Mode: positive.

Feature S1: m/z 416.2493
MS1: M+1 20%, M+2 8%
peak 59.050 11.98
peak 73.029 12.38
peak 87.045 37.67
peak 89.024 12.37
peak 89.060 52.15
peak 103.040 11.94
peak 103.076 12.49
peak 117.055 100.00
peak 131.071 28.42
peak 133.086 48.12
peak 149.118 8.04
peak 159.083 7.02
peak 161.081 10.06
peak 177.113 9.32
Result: C17H38NO10+; most likely C17H34O10 as [M+NH4]+. No structure assigned. Eluted at 0.8 min. Energy setting: 27.5.
Structure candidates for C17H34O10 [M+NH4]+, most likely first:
  COC(=O)COCCOCCOCCOCCOCCOCCOCCO, p=21%
  O=COCCOCCOCCOCCOCCOCCOCCOCCO (in silico), p=10%
  O=C(O)CCOCCOCCOCCOCCOCCOCCOCCO, p=5%
  not listed, p=64%
Peak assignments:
  177.113 C8H17O4+
  161.081 C7H13O4+
  149.118 C7H17O3+
  133.086 C6H13O3+
  131.071 C6H11O3+
  117.055 C5H9O3+
  103.076 C5H11O2+
  103.040 C4H7O3+
  89.060 C4H9O2+
  89.024 C3H5O3+
  87.045 C4H7O2+
  73.029 C3H5O2+
  59.050 C3H7O+

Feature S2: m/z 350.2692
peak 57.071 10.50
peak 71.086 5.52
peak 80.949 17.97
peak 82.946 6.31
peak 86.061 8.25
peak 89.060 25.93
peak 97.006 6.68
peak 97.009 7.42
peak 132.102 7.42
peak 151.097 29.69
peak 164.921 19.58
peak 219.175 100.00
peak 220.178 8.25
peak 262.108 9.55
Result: Ion formula C21H36NO3+; adduct and structure open. Eluted at 1.0 min. Energy setting: 27.5.
Peak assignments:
  219.175 C15H23O+
  132.102 C6H14NO2+
  86.061 C4H8NO+
  71.086 C5H11+
  57.071 C4H9+

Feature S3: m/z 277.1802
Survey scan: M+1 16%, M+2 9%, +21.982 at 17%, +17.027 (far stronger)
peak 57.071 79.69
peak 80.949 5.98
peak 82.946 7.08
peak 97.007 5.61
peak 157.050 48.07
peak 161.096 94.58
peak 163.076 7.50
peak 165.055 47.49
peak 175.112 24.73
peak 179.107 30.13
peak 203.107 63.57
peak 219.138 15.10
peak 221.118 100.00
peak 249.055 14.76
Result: Ion formula C17H25O3+; adduct and structure open. Eluted at 1.5 min. Energy setting: 27.5.
Peak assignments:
  221.118 C13H17O3+ (C4H8 lost)
  219.138 C14H19O2+ (C3H6O lost)
  203.107 C13H15O2+ (C4H10O lost)
  179.107 C11H15O2+ (C6H10O lost)
  175.112 C12H15O+
  165.055 C9H9O3+
  163.076 C10H11O2+
  161.096 C11H13O+
  57.071 C4H9+

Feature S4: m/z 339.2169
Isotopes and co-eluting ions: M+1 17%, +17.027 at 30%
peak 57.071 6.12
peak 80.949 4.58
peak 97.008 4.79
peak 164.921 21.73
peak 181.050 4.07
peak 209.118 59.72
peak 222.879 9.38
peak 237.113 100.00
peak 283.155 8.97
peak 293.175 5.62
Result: Tentative composition C19H31O5+. Eluted at 1.5 min. Energy setting: 27.5.
Peak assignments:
  293.175 C17H25O4+ (C2H6O lost)
  283.155 C15H23O5+ (C4H8 lost)
  237.113 C13H17O4+
  209.118 C12H17O3+
  181.050 C9H9O4+
  57.071 C4H9+

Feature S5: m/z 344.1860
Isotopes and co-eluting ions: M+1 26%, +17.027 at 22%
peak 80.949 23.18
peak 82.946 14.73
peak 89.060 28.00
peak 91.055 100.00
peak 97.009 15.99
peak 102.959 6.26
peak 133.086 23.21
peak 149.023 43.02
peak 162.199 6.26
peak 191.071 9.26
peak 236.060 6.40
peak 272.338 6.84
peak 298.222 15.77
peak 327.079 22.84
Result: C20H26NO4+; most likely C20H22O4 as [M+NH4]+. No structure assigned. Eluted at 1.6 min. Energy setting: 27.5.
Structure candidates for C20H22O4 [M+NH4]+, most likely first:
  3-O-(1-phenylpropyl) 1-O-propyl benzene-1,3-dicarboxylate, CCCOC(=O)c1cccc(C(=O)OC(CC)c2ccccc2)c1, p=5%
  bis(1-phenylpropyl), CCC(OC(=O)C(=O)OC(CC)c1ccccc1)c1ccccc1, p=4%
  CCCOC(=O)c1ccccc1C(=O)OC(CC)c1ccccc1 (in silico), p=3%
  not listed, p=88%
Peak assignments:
  191.071 C11H11O3+
  149.023 C8H5O3+
  91.055 C7H7+

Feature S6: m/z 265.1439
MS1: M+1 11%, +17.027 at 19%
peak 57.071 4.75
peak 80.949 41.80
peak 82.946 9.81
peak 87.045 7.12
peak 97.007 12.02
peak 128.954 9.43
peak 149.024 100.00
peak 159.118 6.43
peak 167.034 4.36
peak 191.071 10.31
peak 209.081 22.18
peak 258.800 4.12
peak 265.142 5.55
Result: C15H21O4+; most likely C15H20O4 as [M+H]+. No structure assigned. Eluted at 1.9 min. Energy setting: 27.5.
Peak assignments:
  265.142 precursor
  209.081 C11H13O4+ (C4H8 lost)
  191.071 C11H11O3+ (C4H10O lost)
  167.034 C8H7O4+ (C7H14 lost)
  159.118 C12H15+
  149.024 C8H5O3+
  87.045 C4H7O2+
  57.071 C4H9+

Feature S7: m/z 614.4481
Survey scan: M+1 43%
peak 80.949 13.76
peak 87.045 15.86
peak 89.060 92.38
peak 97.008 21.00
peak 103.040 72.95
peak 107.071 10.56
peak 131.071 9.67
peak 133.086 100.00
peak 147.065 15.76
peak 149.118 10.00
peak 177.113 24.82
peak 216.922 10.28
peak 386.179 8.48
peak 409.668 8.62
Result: C30H64NO11+; most likely C30H60O11 as [M+NH4]+. No structure assigned. Class: Carboxylic acids and derivatives. Eluted at 2.0 min. Energy setting: 27.5.
Structure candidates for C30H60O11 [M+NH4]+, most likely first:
  CCCCCCCCCCCCOCCOCCOCCOCCOCCOCCOCCOCCOCC(=O)O, p=10%
  CCCCCCCCOCCOCCOCCOCCOCCOCCOCCOCCOCC(=O)OC(C)(C)C, p=8%
  not listed, p=82%
Peak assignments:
  177.113 C8H17O4+
  149.118 C7H17O3+
  147.065 C6H11O4+
  133.086 C6H13O3+
  131.071 C6H11O3+
  107.071 C4H11O3+
  103.040 C4H7O3+
  89.060 C4H9O2+
  87.045 C4H7O2+

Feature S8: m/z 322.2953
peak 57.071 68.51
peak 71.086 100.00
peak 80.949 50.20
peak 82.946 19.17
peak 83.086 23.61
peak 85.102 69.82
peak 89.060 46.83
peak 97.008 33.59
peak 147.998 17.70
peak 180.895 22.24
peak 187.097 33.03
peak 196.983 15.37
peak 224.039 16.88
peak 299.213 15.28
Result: Ion formula C17H40NO4+; adduct and structure open. Another ion of the same compound would help confirm this. Eluted at 2.1 min. Energy setting: 27.5.
Peak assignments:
  85.102 C6H13+
  83.086 C6H11+
  71.086 C5H11+
  57.071 C4H9+

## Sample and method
Organism: Homo sapiens
Acquired on: Thermo Q Exactive Orbitrap
Strain: TERT-hWA
Treatment: adipogenic differentiation cocktail
Material: Adipocyte spheroids
Time: day 12
Method: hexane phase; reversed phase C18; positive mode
Extract: hexane phase
Study: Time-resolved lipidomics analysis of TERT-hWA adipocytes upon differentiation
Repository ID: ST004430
